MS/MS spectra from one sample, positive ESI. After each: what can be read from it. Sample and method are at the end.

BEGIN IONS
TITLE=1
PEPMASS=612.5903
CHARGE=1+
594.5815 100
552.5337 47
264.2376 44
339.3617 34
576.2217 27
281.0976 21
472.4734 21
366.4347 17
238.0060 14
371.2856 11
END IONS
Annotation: Main product ions: 594.5815 C38H76NO3+, 552.5337 C35H70NO3+. Ion formula C38H78NO4+; adduct and structure open. Elutes at 4102 s.

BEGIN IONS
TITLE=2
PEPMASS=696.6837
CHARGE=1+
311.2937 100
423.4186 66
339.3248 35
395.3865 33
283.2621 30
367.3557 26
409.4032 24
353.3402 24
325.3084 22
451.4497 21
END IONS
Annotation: Ion C44H90NO4+, likely [M+NH4]+ of C44H86O4; structure open. Elutes at 4269 s.

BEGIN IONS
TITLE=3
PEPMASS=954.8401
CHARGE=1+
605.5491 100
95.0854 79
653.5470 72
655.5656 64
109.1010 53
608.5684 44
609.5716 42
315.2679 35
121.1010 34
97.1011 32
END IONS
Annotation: Assigned ions: 655.5656 C43H75O4+, 653.5470 C43H73O4+, 605.5491 C39H73O4+, 315.2679 C22H35O+, 109.1010 C8H13+, 95.0854 C7H11+. Level 3: TG 58:5 | C61H108O6 | [M+NH4]+. Only the total of carbons and double bonds is known. Elutes at 4314 s.

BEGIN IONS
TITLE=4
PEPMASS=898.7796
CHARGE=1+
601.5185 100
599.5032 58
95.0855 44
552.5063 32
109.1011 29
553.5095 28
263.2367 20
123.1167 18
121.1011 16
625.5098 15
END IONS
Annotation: Fragments: 601.5185 C39H69O4+, 599.5032 C39H67O4+, 263.2367 C18H31O+, 123.1167 C9H15+, 109.1011 C8H13+, 95.0855 C7H11+. [M+NH4]+ of TG 54:5, C57H100O6 (rule-based lipid annotation). Elutes at 4211 s.

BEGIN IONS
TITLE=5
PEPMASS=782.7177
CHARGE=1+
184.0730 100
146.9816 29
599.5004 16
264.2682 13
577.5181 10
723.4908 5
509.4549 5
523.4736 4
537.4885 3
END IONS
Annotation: Lipid TG 45:0 (C48H92O6, [M+NH4]+), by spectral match. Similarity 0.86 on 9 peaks. Elutes at 4202 s.

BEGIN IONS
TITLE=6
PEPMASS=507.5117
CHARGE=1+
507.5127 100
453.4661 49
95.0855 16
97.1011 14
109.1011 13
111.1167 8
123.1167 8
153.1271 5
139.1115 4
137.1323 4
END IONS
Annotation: Tentative composition C34H67O2+. Elutes at 3946 s.

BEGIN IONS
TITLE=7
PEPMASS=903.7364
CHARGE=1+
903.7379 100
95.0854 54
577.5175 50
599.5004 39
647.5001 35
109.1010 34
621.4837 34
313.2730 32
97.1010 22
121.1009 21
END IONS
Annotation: Assigned ions: 647.5001 C41H68NaO4+, 621.4837 C39H66NaO4+, 313.2730 C19H37O3+, 109.1010 C8H13+, 97.1010 C7H13+, 95.0854 C7H11+. Ion C57H100NaO6+, likely [M+Na]+ of C57H100O6; structure open. Elutes at 4244 s.

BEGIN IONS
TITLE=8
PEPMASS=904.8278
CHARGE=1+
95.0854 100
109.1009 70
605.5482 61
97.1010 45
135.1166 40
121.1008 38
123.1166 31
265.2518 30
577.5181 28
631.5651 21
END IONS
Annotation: Fragments: 605.5482 C39H73O4+, 135.1166 C10H15+, 121.1008 C9H13+, 109.1009 C8H13+, 97.1010 C7H13+, 95.0854 C7H11+. triacylglycerol; TG 54:2; C57H106O6; [M+NH4]+. Elutes at 4326 s.

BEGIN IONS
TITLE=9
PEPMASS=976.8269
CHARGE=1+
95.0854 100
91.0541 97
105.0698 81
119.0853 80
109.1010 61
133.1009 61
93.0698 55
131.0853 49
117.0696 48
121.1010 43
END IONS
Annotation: Fragment formulas: 95.0854 C7H11+, 91.0541 C7H7+. Tentative composition C63H110NO6+. Elutes at 4278 s.

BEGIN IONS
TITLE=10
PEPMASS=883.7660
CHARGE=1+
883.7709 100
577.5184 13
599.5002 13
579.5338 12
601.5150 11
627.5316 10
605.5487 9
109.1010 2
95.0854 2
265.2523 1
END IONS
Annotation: Assigned ions: 601.5150 C37H70NaO4+, 599.5002 C37H68NaO4+, 577.5184 C37H69O4+. Ion C55H104NaO6+, likely [M+Na]+ of C55H104O6; structure open. Elutes at 4334 s.

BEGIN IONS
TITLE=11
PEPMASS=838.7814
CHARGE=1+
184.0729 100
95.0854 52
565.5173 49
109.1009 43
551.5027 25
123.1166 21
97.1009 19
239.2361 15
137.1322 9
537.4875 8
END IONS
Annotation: Fragment formulas: 565.5173 C36H69O4+, 551.5027 C35H67O4+, 109.1009 C8H13+, 95.0854 C7H11+. [M+NH4]+ of TG 49:0, C52H100O6 (rule-based lipid annotation). Elutes at 4305 s.

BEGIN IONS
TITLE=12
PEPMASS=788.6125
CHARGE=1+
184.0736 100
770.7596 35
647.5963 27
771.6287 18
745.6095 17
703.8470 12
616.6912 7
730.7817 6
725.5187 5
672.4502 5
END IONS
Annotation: Fragments: 745.6095 C43H86O7P+, 647.5963 C42H79O4+, 184.0736 C5H15NO4P+. Ion formula C44H87NO8P+; adduct and structure open. Elutes at 5158 s.

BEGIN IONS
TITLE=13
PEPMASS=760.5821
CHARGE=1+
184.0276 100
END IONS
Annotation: Ion formula C42H83NO8P+; adduct and structure open. Elutes at 4048 s.

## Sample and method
Source: Mus musculus
Instrument: LTQ Orbitrap Velos
Preparation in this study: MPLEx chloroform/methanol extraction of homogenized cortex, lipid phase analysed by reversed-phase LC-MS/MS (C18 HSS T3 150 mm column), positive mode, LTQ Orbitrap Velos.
Study design: Lipidomics of C57BL/6J mouse cortex after infection with wild-type West Nile virus, an E218A mutant, or mock inoculation with PBS. Samples were collected at 1, 2, 4 and 6 days after infection with 5 mice per group.
Method: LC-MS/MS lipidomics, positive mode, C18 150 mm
Treatment: West Nile virus E218A mutant
Material: brain cortex
Extract: MPLEx chloroform/methanol, lipid phase
Strain: C57BL/6J
Time: 4 days
Project: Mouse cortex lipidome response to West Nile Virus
